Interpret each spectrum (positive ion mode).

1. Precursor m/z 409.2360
409.2366 | 27 precursor / 391.2263 | 41 C26H31O3+ / 337.1784 | 37 C22H25O3+ / 291.1743 | 19 C21H23O+ / 269.1535 | 24 C18H21O2+ / 237.1627 | 15 C18H21+ / 223.1473 | 15 C17H19+ / 209.1317 | 20 C16H17+ / 197.1318 | 16 C15H17+ / 185.1318 | 18 C14H17+ / 183.1164 | 14 C14H15+ / 171.1166 | 20 C13H15+ / 157.1008 | 26 C12H13+ / 149.0956 | 21 C10H13O+ / 145.1005 | 15 C11H13+ / 145.0644 | 55 C10H9O+ / 137.0959 | 20 C9H13O+ / 133.1009 | 16 C10H13+ / 123.0804 | 15 C8H11O+ / 121.1010 | 18 C9H13+ / 111.0805 | 100 C7H11O+ / 95.0856 | 16 C7H11+
Result: Ion formula probably C26H33O4+. Confidence 0.78. RT = 9.4 min

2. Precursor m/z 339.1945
339.1937 | 100 precursor / 311.2007 | 26 C21H27O2+ / 293.1899 | 19 C21H25O+ / 254.1669 | 21 C18H22O+• / 195.1164 | 34 C15H15+ / 171.1171 | 41 C13H15+ / 159.1166 | 39 C12H15+ / 157.1007 | 72 C12H13+ / 149.0962 | 28 C10H13O+ / 145.1010 | 64 C11H13+ / 143.0857 | 21 C11H11+ / 137.0964 | 30 C9H13O+ / 133.1014 | 23 C10H13+ / 132.0935 | 26 C10H12+• / 131.0854 | 39 C10H11+ / 121.1015 | 28 C9H13+ / 119.0854 | 38 C9H11+ / 107.0858 | 31 C8H11+ / 105.0703 | 18 C8H9+ / 95.0860 | 29 C7H11+ / 93.0703 | 24 C7H9+ / 81.0705 | 17 C6H9+
Result: Ion formula C22H27O3+; adduct and structure open. Confidence 0.97. RT = 9.6 min

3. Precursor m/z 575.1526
575.1530 | 59 precursor / 560.1235 | 4 / 558.1462 | 5 / 557.1426 | 56 C31H25O10+ / 542.1223 | 14 C30H22O10+• / 533.1464 | 15 C29H25O10+ / 518.1155 | 24 / 517.1116 | 100 C28H21O10+ / 502.0862 | 9 / 500.1079 | 4 / 499.1032 | 16 C28H19O9+ / 492.1378 | 15 / 491.1334 | 73 C27H23O9+ / 484.0815 | 8 / 476.1097 | 4 / 473.1247 | 18 C27H21O8+ / 458.0988 | 11 C26H18O8+• / 306.2806 | 7 / 286.0820 | 12 C16H14O5+• / 285.0750 | 12 C16H13O5+ / 272.0663 | 19 / 149.0231 | 10 C8H5O3+
Result: Likely formula C31H26O11 ([M+H]+, ion C31H27O11+). Class: Naphthopyrans. Confidence 0.99. RT = 8.9 min.
Chance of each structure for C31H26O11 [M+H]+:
  COc1cc(OC)c2c(O)c3c(c(-c4c(O)cc5cc(O)c6c(=O)cc(C)oc6c5c4OC)c2c1)OC(C)(O)CC3=O 6%
  Aurasperone F, COc1cc(OC)c2c(O)c3c(=O)cc(C)oc3c(-c3c(O)cc4cc5c(c(O)c4c3OC)C(=O)CC(C)(O)O5)c2c1 5%
  not listed 89%

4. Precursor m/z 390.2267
231.1376 | 66 C15H19O2+ / 231.0644 | 36 C13H11O4+ / 230.0815 | 37 C13H12NO3+ / 213.1278 | 15 C15H17O+ / 195.1172 | 6 C15H15+ / 189.0914 | 4 C12H13O2+ / 175.0755 | 17 C11H11O2+ / 161.0591 | 30 C10H9O2+ / 159.0808 | 7 C11H11O+ / 149.0589 | 27 C9H9O2+ / 149.0228 | 66 C8H5O3+ / 147.0436 | 7 C9H7O2+ / 145.1009 | 36 C11H13+ / 133.0283 | 92 C8H5O2+ / 131.0854 | 100 C10H11+ / 131.0491 | 6 C9H7O+ / 118.0864 | 6 C5H12NO2+ / 117.0702 | 8 C9H9+ / 114.0912 | 40 C6H12NO+ / 95.0858 | 4 C7H11+ / 72.0812 | 29 C4H10N+ / 71.0861 | 6 C5H11+
Result: Ion formula C22H32NO5+; adduct and structure open. Class: Naphthofurans. Confidence 1.00. RT = 8.7 min

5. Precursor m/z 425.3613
407.2932 | 15 / 361.3458 | 10 / 229.1591 | 33 / 201.1284 | 11 / 171.1163 | 14 C13H15+ / 163.1484 | 25 C12H19+ / 149.1322 | 10 C11H17+ / 137.1328 | 11 C10H17+ / 135.1167 | 15 C10H15+ / 133.1011 | 11 C10H13+ / 123.1171 | 29 C9H15+ / 121.1014 | 41 C9H13+ / 111.0805 | 13 C7H11O+ / 109.1014 | 62 C8H13+ / 107.0858 | 38 C8H11+ / 95.0859 | 100 C7H11+ / 83.0860 | 37 C6H11+ / 81.0704 | 89 C6H9+ / 71.0859 | 14 C5H11+ / 69.0704 | 43 C5H9+ / 67.0548 | 34 C5H7+ / 57.0705 | 25 C4H9+
Result: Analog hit: MG 24:1 | [M+H]+ | delta -16.0313 | -CH4. Formula C26H48O4, [M+H]+. Treat the relationship as a lead only. RT = 9.6 min

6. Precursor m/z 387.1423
238.1156 | 7 / 237.1116 | 68 C13H17O4+ / 220.1049 | 4 / 219.1008 | 59 C13H15O3+ / 202.0944 | 2 / 201.0902 | 31 C13H13O2+ / 192.1083 | 2 / 191.1060 | 29 C12H15O2+ / 177.0909 | 16 C11H13O2+ / 174.0999 | 3 / 173.0957 | 52 C12H13O+ / 169.0494 | 3 / 165.0548 | 4 / 159.0800 | 3 / 152.0419 | 7 / 151.0386 | 100 C8H7O3+ / 149.0957 | 8 C10H13O+ / 145.1009 | 13 C11H13+ / 131.0854 | 2 / 131.0491 | 3 / 117.0698 | 2 / 69.0338 | 4
Result: Likely formula C21H22O7 ([M+H]+, ion C21H23O7+). Confidence 0.97. RT = 9.1 min.
Chance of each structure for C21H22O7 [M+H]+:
  CC=CC1=CC2=C(CO1)C(OC(=O)c1c(C)cc(O)cc1O)C(C)(O)C(=O)C2 25%
  not listed 75%

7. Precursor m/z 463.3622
363.3252 | 62 C24H43O2+ / 345.3139 | 39 C24H41O+ / 161.1320 | 13 C12H17+ / 149.1324 | 15 C11H17+ / 145.1008 | 14 C11H13+ / 135.1168 | 48 C10H15+ / 133.1008 | 11 C10H13+ / 131.0853 | 11 C10H11+ / 125.0959 | 12 C8H13O+ / 123.1167 | 11 C9H15+ / 121.1011 | 43 C9H13+ / 111.0801 | 11 C7H11O+ / 109.1012 | 49 C8H13+ / 107.0856 | 31 C8H11+ / 97.0650 | 30 C6H9O+ / 95.0858 | 100 C7H11+ / 93.0701 | 16 C7H9+ / 85.0652 | 11 C5H9O+ / 81.0703 | 70 C6H9+ / 69.0705 | 13 C5H9+ / 67.0548 | 39 C5H7+ / 57.0706 | 16 C4H9+
Result: Likely formula C25H50O7 ([M+H]+, ion C25H51O7+). Confidence 0.94. RT = 8.7 min

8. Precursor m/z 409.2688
369.0940 | 2 / 234.1566 | 11 / 233.1526 | 100 C15H21O2+ / 160.0962 | 14 C7H14NO3+ / 142.0858 | 12 C7H12NO2+ / 118.0864 | 8 C5H12NO2+ / 114.0913 | 31 C6H12NO+ / 72.0813 | 20 C4H10N+
Result: Likely formula C22H33NO5 ([M+NH4]+, ion C22H37N2O5+). Confidence 0.99. RT = 8.9 min.
Chance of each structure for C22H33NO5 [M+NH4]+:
  Purpuride, CC(=O)NC(C(=O)OC1CCC(C)(C)C2CCC3=C(COC3=O)C12C)C(C)C 24%
  not listed 76%

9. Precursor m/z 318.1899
187.0749 | 10 C12H11O2+ / 113.0597 | 100 C6H9O2+ / 55.0185 | 15 C3H3O+
Result: Likely formula C15H24O6 ([M+NH4]+, ion C15H28NO6+). Confidence 0.90. RT = 9.1 min.
Chance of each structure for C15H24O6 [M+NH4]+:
  2-[2-(2-prop-2-enoyloxypropoxy)propoxy]propyl prop-2-enoate, C=CC(=O)OCC(C)OCC(C)OCC(C)OC(=O)C=C 23%
  C=CC(=O)OCC(C)OCC(C)OC(C)COC(=O)C=C 17%
  C=CC(=O)OC(C)COCC(C)OCC(C)OC(=O)C=C 10%
  3-[3-(3-prop-2-enoyloxypropoxy)propoxy]propyl prop-2-enoate, C=CC(=O)OCCCOCCCOCCCOC(=O)C=C 4%
  not listed 46%

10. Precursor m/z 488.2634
453.2477 | 10 / 452.2432 | 52 C27H34NO5+ / 435.2345 | 6 / 434.2323 | 42 C27H32NO4+ / 416.2159 | 5 / 294.0967 | 10 C14H16NO6+ / 276.0863 | 26 C14H14NO5+ / 266.0652 | 84 C12H12NO6+ / 262.1073 | 5 C14H16NO4+ / 249.0590 | 5 / 248.0934 | 9 / 248.0547 | 93 C12H10NO5+ / 234.0751 | 30 C12H12NO4+ / 230.0820 | 5 C13H12NO3+ / 230.0444 | 26 C12H8NO4+ / 220.0607 | 17 C11H10NO4+ / 216.0653 | 62 C12H10NO3+ / 202.0493 | 30 C11H8NO3+ / 189.1641 | 5 C14H21+ / 188.0706 | 27 C11H10NO2+ / 187.1470 | 21 C14H19+ / 173.1321 | 100 C13H17+
Result: Likely formula C27H37NO7 ([M+H]+, ion C27H38NO7+). Confidence 0.98. RT = 9.0 min

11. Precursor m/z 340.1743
323.1472 | 21 C17H23O6+ / 282.1419 | 5 / 281.1375 | 33 C15H21O5+ / 264.1300 | 12 / 263.1270 | 100 C15H19O4+ / 253.1419 | 6 / 245.1159 | 6 C15H17O3+ / 236.1359 | 5 / 235.1322 | 52 C14H19O3+ / 219.1380 | 5 C14H19O2+ / 218.1259 | 4 / 217.1217 | 36 C14H17O2+ / 207.1373 | 24 C13H19O2+ / 203.1067 | 7 C13H15O2+ / 189.1268 | 12 C13H17O+ / 175.1113 | 9 C12H15O+ / 171.1170 | 4 C13H15+ / 159.1167 | 4 / 157.1008 | 5 C12H13+ / 145.1006 | 6 C11H13+ / 119.0857 | 4 / 107.0857 | 4
Result: Likely formula C17H22O6 ([M+NH4]+, ion C17H26NO6+). Confidence 0.99. RT = 8.8 min

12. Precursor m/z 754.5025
409.2794 | 22 / 355.2321 | 71 / 342.2367 | 26 / 341.2151 | 8 / 324.2275 | 27 C17H30N3O3+ / 311.1953 | 23 C16H27N2O4+ / 310.2113 | 8 C16H28N3O3+ / 270.1806 | 10 C13H24N3O3+ / 257.1849 | 11 C13H25N2O3+ / 224.1751 | 18 C12H22N3O+ / 211.1796 | 10 C12H23N2O+ / 199.1447 | 7 C10H19N2O2+ / 197.1287 | 9 C10H17N2O2+ / 172.0966 | 28 C8H14NO3+ / 154.0861 | 9 C8H12NO2+ / 144.1017 | 10 C7H14NO2+ / 126.0912 | 19 C7H12NO+ / 116.1070 | 27 C6H14NO+ / 114.0548 | 100 C5H8NO2+ / 86.0967 | 10 C5H12N+ / 86.0603 | 75 C4H8NO+ / 58.0658 | 53 C3H8N+
Result: Likely formula C37H67N7O9 ([M+H]+, ion C37H68N7O9+). Confidence 0.99. RT = 9.1 min

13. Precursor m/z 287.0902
287.0904 | 100 precursor / 273.0705 | 5 / 272.0670 | 42 C15H12O5+• / 111.1170 | 3 / 75.0264 | 1 / 69.0702 | 2 C5H9+
Result: Likely formula C16H14O5 ([M+H]+, ion C16H15O5+). Confidence 0.99. RT = 9.3 min

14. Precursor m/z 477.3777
377.3397 | 69 C25H45O2+ / 359.3289 | 27 C25H43O+ / 346.0874 | 17 / 189.1635 | 10 C14H21+ / 175.1483 | 22 C13H19+ / 149.1319 | 20 C11H17+ / 135.1169 | 37 C10H15+ / 133.1015 | 11 C10H13+ / 123.1169 | 32 C9H15+ / 121.1012 | 46 C9H13+ / 111.0806 | 26 C7H11O+ / 109.1012 | 74 C8H13+ / 107.0860 | 25 C8H11+ / 97.1016 | 23 C7H13+ / 95.0856 | 100 C7H11+ / 93.0702 | 22 C7H9+ / 83.0858 | 25 C6H11+ / 81.0702 | 79 C6H9+ / 69.0704 | 25 C5H9+ / 67.0548 | 46 C5H7+ / 57.0706 | 31 C4H9+ / 55.0549 | 10 C4H7+
Result: Likely formula C26H52O7 ([M+H]+, ion C26H53O7+). Confidence 0.91. RT = 8.9 min

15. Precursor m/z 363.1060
345.0945 | 3 / 314.0729 | 6 / 313.0693 | 50 C17H13O6+ / 302.1094 | 13 / 301.1060 | 100 C17H17O5+ / 287.0869 | 3 / 286.0826 | 25 C16H14O5+• / 285.0748 | 8 C16H13O5+ / 272.0627 | 3 / 271.0592 | 27 C15H11O5+ / 257.0800 | 9 C15H13O4+
Result: Likely formula C18H18O8 ([M+H]+, ion C18H19O8+). Class: Benzene and substituted derivatives. Confidence 1.00. RT = 8.7 min.
Chance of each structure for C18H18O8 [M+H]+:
  COC(=O)c1cc(OC)cc(OC)c1Oc1cc(C)cc(O)c1C(=O)O (in silico) 6%
  8'-O-methylasterric acid, COC(=O)c1cc(O)cc(OC)c1Oc1cc(C)cc(OC)c1C(=O)O 5%
  not listed 89%

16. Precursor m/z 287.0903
287.0905 | 100 precursor / 273.0709 | 1 / 272.0671 | 11 C15H12O5+• / 75.0265 | 1 / 69.0703 | 1 C5H9+
Result: Likely formula C16H14O5 ([M+H]+, ion C16H15O5+). Confidence 0.99. RT = 9.6 min

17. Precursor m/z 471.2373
435.2165 | 20 C27H31O5+ / 417.2060 | 10 C27H29O4+ / 269.0805 | 8 C16H13O4+ / 241.1596 | 4 C17H21O+ / 236.1493 | 3 / 232.0691 | 10 / 231.0646 | 100 C13H11O4+ / 217.1595 | 2 / 187.1477 | 8 C14H19+ / 173.1329 | 3 / 135.0437 | 13 C8H7O2+ / 133.1013 | 5 C10H13+
Result: Likely formula C27H34O7 ([M+H]+, ion C27H35O7+). Class: Naphthopyrans. Confidence 0.99. RT = 9.2 min.
Chance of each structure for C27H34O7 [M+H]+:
  Arigsugacin I, COc1ccc(-c2cc3c(c(=O)o2)CC2(O)C(C)(CCC4(O)C(C)(C)C(O)CCC24C)O3)cc1 6%
  COc1ccc(-c2cc3c(c(=O)o2)C(O)C2C(C)(CCC4(O)C(C)(C)C(O)CCC24C)O3)cc1 (in silico) 4%
  not listed 90%

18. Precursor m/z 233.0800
233.0803 | 5 precursor / 217.1064 | 29 / 216.0733 | 11 / 215.0697 | 100 C13H11O3+ / 191.0705 | 11 C11H11O3+ / 190.0626 | 5 / 187.0753 | 16 C12H11O2+ / 173.0809 | 16 / 159.0807 | 3 / 155.0700 | 5 / 111.0444 | 5 C6H7O2+ / 107.9047 | 2 / 83.0497 | 2 / 81.0703 | 2 / 72.9444 | 2 / 69.0705 | 2 / 57.0705 | 3
Result: Ion formula C13H13O4+; adduct and structure open. Confidence 0.98. RT = 9.1 min

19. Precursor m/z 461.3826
403.9762 | 7 / 361.3479 | 12 C25H45O+ / 359.0299 | 7 / 270.8463 | 7 / 163.1479 | 13 C12H19+ / 150.0835 | 7 / 145.1012 | 9 C11H13+ / 135.1169 | 29 C10H15+ / 133.1021 | 8 C10H13+ / 123.1168 | 15 C9H15+ / 121.1014 | 34 C9H13+ / 109.1013 | 54 C8H13+ / 107.0859 | 13 C8H11+ / 97.1017 | 8 C7H13+ / 95.0858 | 100 C7H11+ / 93.0702 | 13 C7H9+ / 83.0859 | 24 C6H11+ / 81.0703 | 89 C6H9+ / 79.0547 | 7 C6H7+ / 69.0704 | 36 C5H9+ / 67.0549 | 40 C5H7+ / 57.0705 | 14 C4H9+
Result: Likely formula C26H52O6 ([M+H]+, ion C26H53O6+). Confidence 0.92. RT = 9.7 min.
Chance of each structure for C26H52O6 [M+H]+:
  CCCCCCCCCC(O)C(O)CCC(O)C(O)CCCCCCCCCCC(=O)O (in silico) 9%
  2,16,17,21-tetrahydroxyhexacosanoic acid, CCCCCC(O)CCCC(O)C(O)CCCCCCCCCCCCCC(O)C(=O)O 5%
  not listed 86%

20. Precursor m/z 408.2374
394.0690 | 22 / 352.2988 | 6 / 314.1101 | 6 / 312.7523 | 6 / 252.0633 | 27 / 232.1414 | 8 / 231.1373 | 91 C15H19O2+ / 213.1271 | 26 C15H17O+ / 195.1167 | 20 C15H15+ / 175.0752 | 10 C11H11O2+ / 161.0598 | 32 C10H9O2+ / 159.0797 | 7 C11H11O+ / 149.0595 | 23 C9H9O2+ / 147.0439 | 8 C9H7O2+ / 145.1010 | 23 C11H13+ / 142.0867 | 6 C7H12NO2+ / 133.0280 | 86 C8H5O2+ / 132.0889 | 6 / 131.0853 | 100 C10H11+ / 117.0697 | 7 C9H9+ / 114.0914 | 28 C6H12NO+ / 72.0813 | 25 C4H10N+
Result: Formula C22H33NO6, ion [M+H]+. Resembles Berkedrimane B (CC(=O)NC(C(=O)OC1CCC(C)(C)C2CC=C3C(=O)OCC3(O)C12C)C(C)C) but not peak for peak; possibly an isomer. (Naphthofurans). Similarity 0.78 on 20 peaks. RT = 8.7 min

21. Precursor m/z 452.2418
452.2410 | 6 precursor / 435.2384 | 7 / 434.2334 | 30 C27H32NO4+ / 388.2268 | 6 C26H30NO2+ / 277.0891 | 4 / 276.0860 | 53 C14H14NO5+ / 266.0657 | 25 / 262.1064 | 12 C14H16NO4+ / 258.0760 | 11 C14H12NO4+ / 248.0923 | 9 C13H14NO4+ / 248.0546 | 61 C12H10NO5+ / 234.0763 | 13 C12H12NO4+ / 230.0808 | 17 C13H12NO3+ / 230.0452 | 12 C12H8NO4+ / 220.0596 | 15 C11H10NO4+ / 216.0653 | 50 C12H10NO3+ / 202.0495 | 36 C11H8NO3+ / 188.0702 | 46 C11H10NO2+ / 187.1482 | 15 C14H19+ / 174.1358 | 10 / 173.1321 | 100 C13H17+ / 134.0599 | 8 C8H8NO+
Result: Ion formula probably C27H34NO5+. Another ion of the same compound would help confirm this. Confidence 0.79. RT = 9.6 min

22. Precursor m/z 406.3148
406.3172 | 10 precursor / 370.2951 | 8 C21H40NO4+ / 340.2852 | 7 C20H38NO3+ / 204.0655 | 5 / 201.7878 | 5 / 148.0601 | 100 C5H10NO4+ / 135.1163 | 5 C10H15+ / 130.0495 | 54 C5H8NO3+ / 118.0498 | 7 C4H8NO3+ / 114.0910 | 6 C6H12NO+ / 106.0503 | 12 C3H8NO3+ / 104.0709 | 6 C4H10NO2+ / 102.0551 | 38 C4H8NO2+ / 95.0858 | 5 C7H11+ / 88.0396 | 10 C3H6NO2+ / 86.0604 | 7 C4H8NO+ / 84.0446 | 20 C4H6NO+ / 74.0605 | 9 C3H8NO+ / 60.0449 | 4 C2H6NO+
Result: Likely formula C21H43NO6 ([M+H]+, ion C21H44NO6+). Confidence 0.97. RT = 9.0 min

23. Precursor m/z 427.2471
395.2210 | 11 C25H31O4+ / 377.2091 | 10 C25H29O3+ / 367.2260 | 9 C24H31O3+ / 349.2150 | 9 C24H29O2+ / 244.1770 | 14 / 243.1737 | 100 C17H23O+ / 226.1683 | 8 / 225.1629 | 36 C17H21+ / 215.1788 | 27 C16H23+ / 199.1475 | 12 C15H19+ / 185.1319 | 22 C14H17+ / 183.1164 | 10 C14H15+ / 175.1476 | 18 C13H19+ / 173.1321 | 11 C13H17+ / 169.0493 | 9 C8H9O4+ / 161.1318 | 10 C12H17+ / 159.1162 | 13 C12H15+ / 157.1011 | 8 C12H13+ / 151.0386 | 57 C8H7O3+ / 145.1006 | 11 C11H13+ / 119.0855 | 10 C9H11+ / 95.0857 | 10 C7H11+
Result: Ion formula C26H35O5+; adduct and structure open. Confidence 0.99. RT = 9.4 min

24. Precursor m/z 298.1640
267.2846 | 4 / 263.0182 | 6 / 253.1430 | 15 C14H21O4+ / 249.2686 | 5 / 236.1358 | 6 / 235.1322 | 100 C14H19O3+ / 217.1222 | 17 C14H17O2+ / 214.0853 | 32 C13H12NO2+ / 207.1365 | 5 / 193.1224 | 6 C12H17O2+ / 189.1277 | 8 C13H17O+ / 175.1118 | 23 C12H15O+ / 131.9010 | 4 / 121.1010 | 4 / 109.1016 | 5 C8H13+ / 95.0860 | 4 C7H11+ / 91.0543 | 6 C7H7+ / 81.0704 | 5 C6H9+
Result: Ion formula C15H24NO5+; adduct and structure open. Confidence 0.98. RT = 8.7 min

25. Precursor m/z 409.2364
409.2362 | 26 precursor / 391.2271 | 26 C26H31O3+ / 337.1781 | 19 C22H25O3+ / 291.1734 | 13 C21H23O+ / 285.1470 | 30 C18H21O3+ / 269.1530 | 38 C18H21O2+ / 239.1426 | 11 C17H19O+ / 233.1528 | 21 C15H21O2+ / 227.1059 | 17 C15H15O2+ / 223.1474 | 12 C17H19+ / 209.1317 | 12 C16H17+ / 171.1163 | 16 C13H15+ / 161.0959 | 12 C11H13O+ / 159.1162 | 17 C12H15+ / 157.1011 | 16 C12H13+ / 149.0959 | 18 C10H13O+ / 145.0643 | 100 C10H9O+ / 137.0960 | 11 C9H13O+ / 119.0856 | 12 C9H11+ / 111.0804 | 53 C7H11O+ / 107.0854 | 12 C8H11+ / 95.0856 | 12 C7H11+
Result: Ion formula probably C26H33O4+. Confidence 0.78. RT = 9.0 min

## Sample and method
The study covers: Bacteria, Fungi
Mass spectrometer: Q Exactive Plus
Preparation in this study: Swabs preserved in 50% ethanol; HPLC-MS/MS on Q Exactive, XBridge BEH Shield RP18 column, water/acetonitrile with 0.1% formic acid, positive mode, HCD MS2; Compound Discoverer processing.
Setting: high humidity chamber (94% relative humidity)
Material: building material coupon swab
Project: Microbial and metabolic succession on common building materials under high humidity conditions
